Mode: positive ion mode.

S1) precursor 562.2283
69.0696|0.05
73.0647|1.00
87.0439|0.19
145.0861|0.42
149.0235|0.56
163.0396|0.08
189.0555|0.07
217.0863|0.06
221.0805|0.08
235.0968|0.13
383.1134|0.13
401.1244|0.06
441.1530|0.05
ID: C28H36NO11+; most likely C28H32O11 as [M+NH4]+. No structure assigned. Estimated probability 0.99. Retention 1102 s.
Peak formulas, by exact mass: 441.1530 C24H25O8+ loss of C4H11NO3 | 383.1134 C21H19O7+ loss of C7H17NO4 | 235.0968 C13H15O4+ | 221.0805 C12H13O4+ | 217.0863 C13H13O3+ | 163.0396 C9H7O3+ | 149.0235 C8H5O3+ | 145.0861 C7H13O3+ | 87.0439 C4H7O2+ | 73.0647 C4H9O+ | 69.0696 C5H9+

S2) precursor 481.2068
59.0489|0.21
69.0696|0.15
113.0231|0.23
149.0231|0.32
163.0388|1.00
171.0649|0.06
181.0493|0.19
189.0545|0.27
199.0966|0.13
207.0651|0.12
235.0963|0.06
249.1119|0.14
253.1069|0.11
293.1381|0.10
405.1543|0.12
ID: C24H33O10+; most likely C24H32O10 as [M+H]+. No structure assigned. Estimated probability 0.73. Retention 1054 s.
Peak formulas, by exact mass: 405.1543 C21H25O8+ loss of C3H8O2 | 293.1381 C16H21O5+ loss of C8H12O5 | 253.1069 C13H17O5+ | 249.1119 C14H17O4+ | 235.0963 C13H15O4+ | 207.0651 C11H11O4+ | 199.0966 C10H15O4+ | 189.0545 C11H9O3+ | 181.0493 C9H9O4+ | 171.0649 C8H11O4+ | 163.0388 C9H7O3+ | 149.0231 C8H5O3+ | 113.0231 C5H5O3+ | 69.0696 C5H9+ | 59.0489 C3H7O+

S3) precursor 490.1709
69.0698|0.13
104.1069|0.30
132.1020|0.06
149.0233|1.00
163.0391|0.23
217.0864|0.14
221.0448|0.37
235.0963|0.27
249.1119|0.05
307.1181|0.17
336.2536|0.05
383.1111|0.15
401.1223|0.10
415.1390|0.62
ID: Best ion formula, uncertain: C24H28NO10+. Estimated probability 0.64. Retention 1041 s.
Peak formulas, by exact mass: 415.1390 C22H23O8+ loss of C2H5NO2 | 401.1223 C21H21O8+ loss of C3H7NO2 | 383.1111 C21H19O7+ loss of C3H9NO3 | 307.1181 C16H19O6+ loss of C8H9NO4 | 249.1119 C14H17O4+ | 235.0963 C13H15O4+ | 221.0448 C11H9O5+ | 217.0864 C13H13O3+ | 163.0391 C9H7O3+ | 149.0233 C8H5O3+ | 69.0698 C5H9+

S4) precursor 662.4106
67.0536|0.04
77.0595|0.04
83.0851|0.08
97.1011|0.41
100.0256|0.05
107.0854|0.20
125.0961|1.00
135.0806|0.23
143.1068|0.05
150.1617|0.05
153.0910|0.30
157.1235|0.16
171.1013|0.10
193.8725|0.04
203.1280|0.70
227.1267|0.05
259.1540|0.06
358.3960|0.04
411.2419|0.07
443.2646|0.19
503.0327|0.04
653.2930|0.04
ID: C33H60NO12+; most likely C33H56O12 as [M+NH4]+. No structure assigned. Estimated probability 0.95. Retention 1227 s.
Peak formulas, by exact mass: 443.2646 C23H39O8+ | 259.1540 C13H23O5+ | 227.1267 C12H19O4+ | 203.1280 C10H19O4+ | 171.1013 C9H15O3+ | 153.0910 C9H13O2+ | 143.1068 C8H15O2+ | 135.0806 C9H11O+ | 125.0961 C8H13O+ | 107.0854 C8H11+ | 97.1011 C7H13+ | 83.0851 C6H11+ | 77.0595 C3H9O2+ | 67.0536 C5H7+
Possible structures for C33H56O12 [M+NH4]+ (probability): 0.17 COC(=O)CCCCCCCC(=O)OCC(COC(=O)CCCCCCCC(=O)OC)OC(=O)CCCCCCCC(=O)OC (in silico) | 0.83 not listed

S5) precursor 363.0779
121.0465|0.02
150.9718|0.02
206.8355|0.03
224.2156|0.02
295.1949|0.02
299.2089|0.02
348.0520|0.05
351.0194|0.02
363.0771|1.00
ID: Unassigned. Retention 1344 s.

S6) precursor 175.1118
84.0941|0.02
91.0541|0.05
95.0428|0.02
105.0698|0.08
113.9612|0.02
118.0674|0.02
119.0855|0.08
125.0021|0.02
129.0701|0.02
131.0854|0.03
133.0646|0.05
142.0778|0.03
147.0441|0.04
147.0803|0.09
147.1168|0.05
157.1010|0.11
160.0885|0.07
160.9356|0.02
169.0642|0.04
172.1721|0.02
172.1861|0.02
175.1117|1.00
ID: The ion is C12H15O+. Estimated probability 0.97. Retention 1514 s.
Peak formulas, by exact mass: 175.1117 C12H15O+ precursor | 160.0885 C11H12O+• | 157.1010 C12H13+ loss of H2O | 147.1168 C11H15+ loss of CO | 147.0803 C10H11O+ loss of C2H4 | 142.0778 C11H10+• | 133.0646 C9H9O+ loss of C3H6 | 131.0854 C10H11+ loss of C2H4O | 129.0701 C10H9+ loss of C2H6O | 119.0855 C9H11+ loss of C3H4O | 105.0698 C8H9+ loss of C4H6O | 91.0541 C7H7+ loss of C5H8O

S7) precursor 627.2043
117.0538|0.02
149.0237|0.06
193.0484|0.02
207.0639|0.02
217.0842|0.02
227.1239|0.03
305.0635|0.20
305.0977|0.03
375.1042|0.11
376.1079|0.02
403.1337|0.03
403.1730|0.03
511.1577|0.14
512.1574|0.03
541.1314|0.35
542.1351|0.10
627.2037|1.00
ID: C30H36NaO13+; most likely C30H36O13 as [M+Na]+. No structure assigned. Likely class: Carboxylic acids and derivatives. Estimated probability 0.95. Retention 1016 s.
Peak formulas, by exact mass: 627.2037 C30H36NaO13+ precursor | 541.1314 C25H26NaO12+ loss of C5H10O | 403.1730 C20H28NaO7+ | 375.1042 C17H20NaO8+ | 305.0635 C13H14NaO7+ | 217.0842 C11H14NaO3+ | 193.0484 C10H9O4+ | 149.0237 C8H5O3+ | 117.0538 C5H9O3+

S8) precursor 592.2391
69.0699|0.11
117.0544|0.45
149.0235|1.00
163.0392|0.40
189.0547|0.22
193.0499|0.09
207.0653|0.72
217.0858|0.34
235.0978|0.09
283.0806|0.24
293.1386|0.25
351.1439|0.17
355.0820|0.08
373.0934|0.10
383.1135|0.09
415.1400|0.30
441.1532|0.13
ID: C29H38NO12+; most likely C29H34O12 as [M+NH4]+. No structure assigned. Estimated probability 0.92. Retention 1066 s.
Peak formulas, by exact mass: 441.1532 C24H25O8+ loss of C5H13NO4 | 383.1135 C21H19O7+ | 355.0820 C19H15O7+ | 351.1439 C18H23O7+ | 293.1386 C16H21O5+ | 283.0806 C13H15O7+ | 217.0858 C13H13O3+ | 207.0653 C11H11O4+ | 193.0499 C10H9O4+ | 189.0547 C11H9O3+ | 163.0392 C9H7O3+ | 149.0235 C8H5O3+ | 117.0544 C5H9O3+ | 69.0699 C5H9+

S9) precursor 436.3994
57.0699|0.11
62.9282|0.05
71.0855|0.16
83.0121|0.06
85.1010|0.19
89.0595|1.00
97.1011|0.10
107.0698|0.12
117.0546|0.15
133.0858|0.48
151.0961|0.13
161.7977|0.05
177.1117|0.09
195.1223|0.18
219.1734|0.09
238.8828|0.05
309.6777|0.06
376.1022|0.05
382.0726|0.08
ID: C24H54NO5+; most likely C24H50O5 as [M+NH4]+. No structure assigned. Likely class: Organooxygen compounds. Estimated probability 0.94. Retention 1255 s.
Peak formulas, by exact mass: 219.1734 C15H23O+ | 195.1223 C8H19O5+ | 151.0961 C6H15O4+ | 117.0546 C5H9O3+ | 107.0698 C4H11O3+ | 97.1011 C7H13+ | 85.1010 C6H13+ | 83.0121 C4H3O2+ | 71.0855 C5H11+ | 57.0699 C4H9+
Possible structures for C24H50O5 [M+NH4]+ (probability): 0.53 2-[2-[2-(2-hexadecoxyethoxy)ethoxy]ethoxy]ethanol, CCCCCCCCCCCCCCCCOCCOCCOCCOCCO | 0.47 not listed

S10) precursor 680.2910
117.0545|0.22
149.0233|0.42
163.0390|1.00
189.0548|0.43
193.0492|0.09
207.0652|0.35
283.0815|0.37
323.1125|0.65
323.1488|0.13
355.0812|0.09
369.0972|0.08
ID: C33H46NO14+; most likely C33H42O14 as [M+NH4]+. No structure assigned. Estimated probability 0.97. Retention 1079 s.
Peak formulas, by exact mass: 369.0972 C20H17O7+ | 355.0812 C19H15O7+ | 323.1488 C17H23O6+ | 323.1125 C16H19O7+ | 283.0815 C13H15O7+ | 207.0652 C11H11O4+ | 193.0492 C10H9O4+ | 189.0548 C11H9O3+ | 163.0390 C9H7O3+ | 149.0233 C8H5O3+ | 117.0545 C5H9O3+

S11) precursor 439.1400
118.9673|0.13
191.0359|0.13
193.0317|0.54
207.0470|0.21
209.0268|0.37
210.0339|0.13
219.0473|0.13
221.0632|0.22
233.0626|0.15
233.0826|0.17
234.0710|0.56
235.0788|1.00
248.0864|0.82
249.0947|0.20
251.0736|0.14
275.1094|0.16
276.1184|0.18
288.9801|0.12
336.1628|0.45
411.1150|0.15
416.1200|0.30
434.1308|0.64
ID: Unknown. Retention 1495 s.

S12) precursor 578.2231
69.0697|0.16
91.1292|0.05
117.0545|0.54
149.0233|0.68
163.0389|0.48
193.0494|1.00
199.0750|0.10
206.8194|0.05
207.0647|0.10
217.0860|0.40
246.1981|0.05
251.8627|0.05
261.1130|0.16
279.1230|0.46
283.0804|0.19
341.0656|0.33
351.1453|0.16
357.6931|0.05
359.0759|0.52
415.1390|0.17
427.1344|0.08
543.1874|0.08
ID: C28H36NO12+; most likely C28H32O12 as [M+NH4]+. No structure assigned. Estimated probability 0.95. Retention 1031 s.
Peak formulas, by exact mass: 543.1874 C28H31O11+ loss of H2O + NH3 | 415.1390 C22H23O8+ loss of C6H13NO4 | 359.0759 C18H15O8+ | 351.1453 C21H21NO4+• | 341.0656 C18H13O7+ | 283.0804 C13H15O7+ | 279.1230 C15H19O5+ | 217.0860 C13H13O3+ | 207.0647 C11H11O4+ | 199.0750 C13H11O2+ | 193.0494 C10H9O4+ | 163.0389 C9H7O3+ | 149.0233 C8H5O3+ | 117.0545 C5H9O3+ | 69.0697 C5H9+

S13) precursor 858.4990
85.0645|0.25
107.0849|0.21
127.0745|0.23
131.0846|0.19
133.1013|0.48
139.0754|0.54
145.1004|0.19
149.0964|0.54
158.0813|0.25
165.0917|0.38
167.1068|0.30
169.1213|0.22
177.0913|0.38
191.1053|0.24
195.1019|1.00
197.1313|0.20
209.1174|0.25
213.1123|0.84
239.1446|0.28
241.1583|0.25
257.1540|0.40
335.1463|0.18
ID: The ion is C47H72NO13+. Estimated probability 0.97. Retention 1261 s.
Peak formulas, by exact mass: 257.1540 C17H21O2+ | 241.1583 C17H21O+ | 213.1123 C11H17O4+ | 209.1174 C12H17O3+ | 197.1313 C15H17+ | 195.1019 C11H15O3+ | 177.0913 C11H13O2+ | 169.1213 C10H17O2+ | 167.1068 C10H15O2+ | 165.0917 C10H13O2+ | 158.0813 C7H12NO3+ | 149.0964 C10H13O+ | 145.1004 C11H13+ | 139.0754 C8H11O2+ | 133.1013 C10H13+ | 131.0846 C10H11+ | 127.0745 C7H11O2+ | 107.0849 C8H11+ | 85.0645 C5H9O+

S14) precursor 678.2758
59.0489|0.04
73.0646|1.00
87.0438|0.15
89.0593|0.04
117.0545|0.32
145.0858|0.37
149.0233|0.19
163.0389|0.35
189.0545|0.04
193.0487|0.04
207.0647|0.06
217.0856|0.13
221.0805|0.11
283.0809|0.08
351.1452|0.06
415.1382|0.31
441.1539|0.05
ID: C33H44NO14+; most likely C33H40O14 as [M+NH4]+. No structure assigned. Estimated probability 0.93. Retention 1158 s.
Peak formulas, by exact mass: 441.1539 C24H25O8+ | 415.1382 C22H23O8+ | 283.0809 C13H15O7+ | 221.0805 C12H13O4+ | 217.0856 C13H13O3+ | 207.0647 C11H11O4+ | 193.0487 C10H9O4+ | 189.0545 C11H9O3+ | 163.0389 C9H7O3+ | 149.0233 C8H5O3+ | 145.0858 C7H13O3+ | 117.0545 C5H9O3+ | 89.0593 C4H9O2+ | 87.0438 C4H7O2+ | 73.0646 C4H9O+ | 59.0489 C3H7O+

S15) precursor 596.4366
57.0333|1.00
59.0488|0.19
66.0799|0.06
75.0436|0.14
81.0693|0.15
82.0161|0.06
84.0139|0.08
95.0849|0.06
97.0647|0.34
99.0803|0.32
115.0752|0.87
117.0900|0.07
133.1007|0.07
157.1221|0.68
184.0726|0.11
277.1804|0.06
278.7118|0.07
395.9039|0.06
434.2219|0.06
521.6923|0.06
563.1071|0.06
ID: C30H62NO10+; most likely C30H58O10 as [M+NH4]+. No structure assigned. Estimated probability 0.95. Retention 1134 s.
Peak formulas, by exact mass: 277.1804 C17H25O3+ | 184.0726 C9H12O4+• | 157.1221 C9H17O2+ | 133.1007 C10H13+ | 117.0900 C6H13O2+ | 115.0752 C6H11O2+ | 99.0803 C6H11O+ | 97.0647 C6H9O+ | 95.0849 C7H11+ | 81.0693 C6H9+ | 75.0436 C3H7O2+ | 59.0488 C3H7O+ | 57.0333 C3H5O+
Possible structures for C30H58O10 [M+NH4]+ (probability): 0.18 C=CCOCC(C)OCC(C)OCC(C)OCC(C)OCC(C)OCC(C)OCC(C)OCC(C)OCC1CO1 (in silico) | 0.82 not listed

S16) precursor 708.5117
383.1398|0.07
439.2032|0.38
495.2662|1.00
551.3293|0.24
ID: Unassigned. Retention 1369 s.

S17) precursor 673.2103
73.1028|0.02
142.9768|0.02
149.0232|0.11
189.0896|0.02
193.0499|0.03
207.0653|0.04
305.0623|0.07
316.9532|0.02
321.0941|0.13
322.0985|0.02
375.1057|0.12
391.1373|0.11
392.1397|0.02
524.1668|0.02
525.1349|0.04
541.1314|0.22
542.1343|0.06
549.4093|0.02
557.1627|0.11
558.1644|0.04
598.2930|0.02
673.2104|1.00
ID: C31H38NaO15+; most likely C31H38O15 as [M+Na]+. No structure assigned. Estimated probability 0.93. Retention 1021 s.
Peak formulas, by exact mass: 673.2104 C31H38NaO15+ precursor | 557.1627 C26H30NaO12+ loss of C5H8O3 | 541.1314 C25H26NaO12+ loss of C6H12O3 | 525.1349 C25H26NaO11+ loss of C6H12O4 | 375.1057 C17H20NaO8+ | 321.0941 C14H18NaO7+ | 305.0623 C13H14NaO7+ | 207.0653 C11H11O4+ | 193.0499 C10H9O4+ | 149.0232 C8H5O3+

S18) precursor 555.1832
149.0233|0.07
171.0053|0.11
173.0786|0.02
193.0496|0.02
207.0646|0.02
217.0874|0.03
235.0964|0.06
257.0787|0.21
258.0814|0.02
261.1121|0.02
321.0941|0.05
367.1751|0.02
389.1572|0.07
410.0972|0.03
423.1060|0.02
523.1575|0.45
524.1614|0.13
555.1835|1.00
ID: C27H32NaO11+; most likely C27H32O11 as [M+Na]+. No structure assigned. Estimated probability 0.91. Retention 1045 s.
Peak formulas, by exact mass: 555.1835 C27H32NaO11+ precursor | 523.1575 C26H28NaO10+ loss of CH4O | 423.1060 C21H20NaO8+ loss of C6H12O3 | 389.1572 C19H26NaO7+ loss of C8H6O4 | 367.1751 C19H27O7+ loss of C8H5NaO4 | 321.0941 C14H18NaO7+ | 261.1121 C15H17O4+ | 257.0787 C13H14NaO4+ | 235.0964 C13H15O4+ | 207.0646 C11H11O4+ | 193.0496 C10H9O4+ | 173.0786 C6H14NaO4+ | 149.0233 C8H5O3+

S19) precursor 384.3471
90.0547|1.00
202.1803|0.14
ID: C23H46NO3+; most likely C23H45NO3 as [M+H]+. No structure assigned. Likely class: Carboxylic acids and derivatives. Estimated probability 0.91. Retention 1315 s.
Peak formulas, by exact mass: 202.1803 C11H24NO2+ loss of C12H22O | 90.0547 C3H8NO2+

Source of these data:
Source given for the study: environmental samples
Acquired on: Q Exactive
Preparation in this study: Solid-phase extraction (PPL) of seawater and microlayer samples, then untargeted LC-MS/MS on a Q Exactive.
Setting: seaspray mesocosm
Extract: solid-phase extraction (PPL)
Material: dissolved organic matter
Title: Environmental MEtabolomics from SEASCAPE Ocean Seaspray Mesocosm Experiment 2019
